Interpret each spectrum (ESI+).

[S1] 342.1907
50-100%: 342.1908 [precursor]. 5-20%: 324.1801 [C17H26NO5+] 226.0706 [C10H12NO5+] 188.1279 [C9H18NO3+] 124.0393 [C6H6NO2+] 98.0604 [C5H8NO+] 95.0859 [C7H11+] 88.0398 [C3H6NO2+] 81.0704 [C6H9+] 71.0862 [C5H11+] 57.0707 [C4H9+] 55.0550 [C4H7+]. 0-5%: 282.1703 [C15H24NO4+] 236.1640 [C14H22NO2+] 210.1853 [C13H24NO+] 200.0551 [C8H10NO5+] 182.0449 [C8H8NO4+] 142.0496 [C6H8NO3+] 140.0339 [C6H6NO3+] 136.0391 [C7H6NO2+] 120.0444 [C7H6NO+] 116.0707 [C5H10NO2+] 110.0603 [C6H8NO+] 85.1016 [C6H13+] 84.0450 [C4H6NO+] 82.0292 [C4H4NO+] 69.0705 [C5H9+] 67.0549 [C5H7+].
ID: Composition C17H28NO6+; not identified further. (p = 0.95). Energy setting: 27.5.

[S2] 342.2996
50-100%: 289.2520 [C20H33O+] 155.1427 [C10H19O+] 135.1167 [C10H15+] 71.0862 [C5H11+] 57.0707 [C4H9+]. 20-50%: 96.0447 95.0859 [C7H11+] 85.1016 [C6H13+] 81.0704 [C6H9+]. 5-20%: 290.2554 236.2003 226.2159 [C14H28NO+] 142.0497 137.1323 [C10H17+] 107.0857 [C8H11+] 100.0396 93.0703 [C7H9+] 69.0705 [C5H9+] 67.0548 [C5H7+] 55.0549 [C4H7+]. 0-5%: 282.2065 160.0601 114.0550 109.1012 105.0699 91.0546 79.0548 71.0497.
ID: Composition C20H40NO3+; not identified further. (p = 0.95). Energy setting: 27.5.

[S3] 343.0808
50-100%: 191.0336 [C10H7O4+]. 20-50%: 343.0803 [precursor]. 5-20%: 312.1306 281.1118 163.0389 [C9H7O3+] 147.0439 [C9H7O2+] 135.0440 [C8H7O2+] 123.0441 [C7H7O2+]. 0-5%: 297.1075 282.0847 266.0890 265.0854 238.0944 233.0438 221.0440 [C11H9O5+] 205.0493 203.0336 192.0382 179.0337 165.0546 137.0593 137.0231 119.0492 107.0495 95.0495 91.0546 79.0548 68.9978.
ID: C18H15O7+; most likely C18H14O7 as [M+H]+. No structure assigned. (p = 0.97). Energy setting: 27.5.
Structure candidates for C18H14O7 [M+H]+, most likely first: O=c1ccc2c(O)cc3c(c2o1)CC(O)C(c1ccc(O)c(O)c1)O3, p=0.14 | Phyllocoumarin, O=c1ccc2c3c(c(O)cc2o1)CC(O)C(c1ccc(O)c(O)c1)O3, p=0.10 | something else, p=0.76

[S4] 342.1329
50-100%: 265.0855 [C17H13O3+] 224.0828 [C15H12O2+•]. 20-50%: 283.0960 [C17H15O4+] 239.1062 [C16H15O2+] 209.0594 [C14H9O2+] 208.0880 [C15H12O+•] 60.0451 [C2H6NO+]. 5-20%: 194.0723 [C14H10O+•] 193.0644 [C14H9O+] 181.0644 [C13H9O+] 166.0772 165.0697 [C13H9+]. 0-5%: 268.0724 266.0875 252.0781 250.0617 249.0537 225.0863 225.0545 223.0742 222.0665 221.0594 [C15H9O2+] 209.0946 206.0723 205.0644 195.0795 179.0851 [C14H11+] 178.0766.
ID: C19H20NO5+; most likely C19H19NO5 as [M+H]+. No structure assigned. (p = 0.84). Energy setting: 27.5.

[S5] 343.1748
50-100%: 173.0443 [C7H9O5+]. 20-50%: 343.1791 [precursor] 325.1630 297.1689 [C16H25O5+] 143.0338 [C6H7O4+] 95.0859 [C7H11+] 81.0704 [C6H9+] 71.0862 [C5H11+] 69.0706 [C5H9+] 57.0707 [C4H9+]. 5-20%: 225.1479 [C13H21O3+] 155.1429 [C10H19O+] 155.0336 [C7H7O4+] 153.1272 [C10H17O+] 135.1167 [C10H15+] 127.0389 [C6H7O3+] 125.0234 [C6H5O3+] 109.0286 [C6H5O2+] 107.0857 [C8H11+] 97.0288 [C5H5O2+] 93.0704 [C7H9+] 83.0860 [C6H11+] 83.0133 [C4H3O2+] 79.0549 [C6H7+] 71.0134 [C3H3O2+] 67.0550 [C5H7+] 55.0550 [C4H7+] 55.0186 [C3H3O+].
ID: Composition C17H27O7+; not identified further. (p = 0.94). Energy setting: 27.5.

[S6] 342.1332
50-100%: 265.0857 [C17H13O3+] 191.0337 [C10H7O4+]. 20-50%: 311.1276 310.1064 280.1089 [C18H16O3+•] 279.1012 [C18H15O3+] 250.0864 [C16H12NO2+] 233.0600 [C16H9O2+] 219.0801 [C16H11O+] 205.0647 [C15H9O+]. 5-20%: 342.1329 [precursor] 297.1110 296.1286 [C18H18NO3+] 296.1028 292.0969 [C18H14NO3+] 282.1127 [C17H16NO3+] 282.0868 281.0811 [C17H13O4+] 253.0855 [C16H13O3+] 250.0618 [C16H10O3+•] 247.0752 [C17H11O2+] 237.0908 [C16H13O2+] 232.0752 [C16H10NO+] 222.0672 [C15H10O2+•] 204.0806 [C15H10N+] 191.0850 [C15H11+] 147.0438 [C9H7O2+] 123.0442 [C7H7O2+].
ID: C19H20NO5+; most likely C19H19NO5 as [M+H]+. No structure assigned. (p = 0.88). Energy setting: 27.5.

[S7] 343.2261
50-100%: 343.2272 [precursor]. 20-50%: 163.1117 [C11H15O+] 151.0752 [C9H11O2+] 145.1010 [C11H13+] 107.0857 [C8H11+] 105.0702 [C8H9+] 95.0859 [C7H11+] 95.0495 [C6H7O+] 93.0703 [C7H9+]. 5-20%: 325.2152 315.1858 221.1531 [C14H21O2+] 165.0908 [C10H13O2+] 135.1164 [C10H15+] 135.0804 [C9H11O+] 133.1010 [C10H13+] 123.0805 [C8H11O+] 121.1013 [C9H13+] 121.0648 [C8H9O+] 119.0857 [C9H11+] 117.0699 [C9H9+] 97.0652 [C6H9O+] 91.0547 [C7H7+] 81.0704 [C6H9+] 79.0549 [C6H7+] 71.0498 [C4H7O+] 67.0549 [C5H7+] 55.0550 [C4H7+].
ID: Composition C22H31O3+; not identified further. (p = 1.00). Energy setting: 27.5.

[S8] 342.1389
50-100%: 163.0598 [C6H11O5+] 145.0493 [C6H9O4+] 127.0389 [C6H7O3+] 103.0393 [C4H7O3+] 85.0289 [C4H5O2+]. 20-50%: 307.1015 [C12H19O9+] 121.0648 [C8H9O+] 99.0443 [C5H7O2+] 97.0288 [C5H5O2+]. 5-20%: 289.0903 271.0811 [C12H15O7+] 180.0879 163.0385 [C9H7O3+] 138.0908 109.0287 [C6H5O2+] 81.0341 [C5H5O+] 73.0290 [C3H5O2+] 69.0342 [C4H5O+]. 0-5%: 205.0709 [C8H13O6+] 187.0601 [C8H11O5+] 180.0650 [C9H10NO3+] 180.0373 179.0336 71.0497 [C4H7O+] 70.0658 61.0289 57.0341 [C3H5O+] 53.0393 [C4H5+].
ID: Composition C12H24NO10+; not identified further. (p = 1.00). Energy setting: 27.5.

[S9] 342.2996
50-100%: 155.1065 [C9H15O2+]. 20-50%: 307.2625 [C20H35O2+] 155.1425 [C10H19O+] 137.0961 [C9H13O+] 95.0860 [C7H11+] 81.0705 [C6H9+] 71.0863 [C5H11+] 57.0707 [C4H9+]. 5-20%: 235.2052 165.1270 [C11H17O+] 135.1165 [C10H15+] 119.0852 [C9H11+] 109.1014 [C8H13+] 109.0649 [C7H9O+] 107.0858 [C8H11+] 105.0699 [C8H9+] 95.0497 [C6H7O+] 93.0704 [C7H9+] 91.0546 [C7H7+] 85.1016 [C6H13+] 85.0651 [C5H9O+] 83.0497 [C5H7O+] 79.0546 [C6H7+] 71.0498 [C4H7O+] 69.0704 [C5H9+] 67.0551 [C5H7+] 55.0549 [C4H7+] 55.0185 [C3H3O+].
ID: Composition C20H40NO3+; not identified further. (p = 0.97). Energy setting: 27.5.

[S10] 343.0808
50-100%: 191.0336 [C10H7O4+]. 20-50%: 343.0806 [precursor]. 5-20%: 266.0890 221.0439 [C11H9O5+] 179.0335 [C9H7O4+] 163.0389 [C9H7O3+] 147.0438 [C9H7O2+] 135.0440 [C8H7O2+] 123.0441 [C7H7O2+] 100.1124. 0-5%: 312.1317 311.1097 297.1360 280.1047 251.0684 248.0789 234.0632 220.0833 209.1646 206.0681 203.0336 192.0389 165.0548 137.0595 137.0232 119.0492 [C8H7O+] 107.0494 91.0545.
ID: C18H15O7+; most likely C18H14O7 as [M+H]+. No structure assigned. Likely class: Flavonoids. (p = 0.95). Energy setting: 27.5.
Structure candidates for C18H14O7 [M+H]+, most likely first: O=c1ccc2c(O)cc3c(c2o1)CC(O)C(c1ccc(O)c(O)c1)O3, p=0.14 | Phyllocoumarin, O=c1ccc2c3c(c(O)cc2o1)CC(O)C(c1ccc(O)c(O)c1)O3, p=0.10 | something else, p=0.76

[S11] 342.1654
50-100%: 195.1126 [C10H15N2O2+]. 20-50%: 324.1545 [C15H22N3O5+] 139.0500 [C6H7N2O2+] 111.0555 [C5H7N2O+]. 5-20%: 324.0882 309.0625 223.1075 [C11H15N2O3+] 167.1177 [C9H15N2O+] 150.0912 [C9H12NO+] 126.0550 [C6H8NO2+] 125.0709 [C6H9N2O+] 99.0556 [C4H7N2O+]. 0-5%: 342.1696 [precursor] 325.1580 281.0672 196.1156 153.0655 [C7H9N2O2+] 148.0474 147.0440 139.1229 137.0594 127.0501 122.0966 [C8H12N+] 102.0551 97.0763 86.0970 82.0293 69.0707.
ID: C15H24N3O6+; most likely C15H23N3O6 as [M+H]+. No structure assigned. Likely class: Carboxylic acids and derivatives. (p = 0.88). Energy setting: 27.5.

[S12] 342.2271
50-100%: 342.2270 [precursor]. 20-50%: 170.0811 [C8H12NO3+] 88.0398 [C3H6NO2+]. 5-20%: 266.0809 191.0338 188.0914 [C8H14NO4+] 156.0651 [C7H10NO3+] 142.0862 [C7H12NO2+] 128.0706 [C6H10NO2+] 110.0602 [C6H8NO+] 109.1015 [C8H13+] 95.0859 [C7H11+] 85.1017 [C6H13+] 84.0449 [C4H6NO+] 82.0657 [C5H8N+] 81.0703 [C6H9+] 71.0862 [C5H11+] 69.0707 [C5H9+] 67.0550 [C5H7+] 57.0706 [C4H9+]. 0-5%: 324.2163 [C18H30NO4+] 236.2006 [C15H26NO+] 198.1849 [C12H24NO+] 155.1424 [C10H19O+] 124.0758 [C7H10NO+] 70.0657 [C4H8N+] 70.0293 [C3H4NO+] 55.0550 [C4H7+].
ID: Composition C18H32NO5+; not identified further. (p = 0.94). Energy setting: 27.5.

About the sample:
Study organism: Houttuynia cordata
MS platform: Q Exactive
Dataset: Reference metabolome of Houttuynia cordata, several tissues, redundant spectra removed
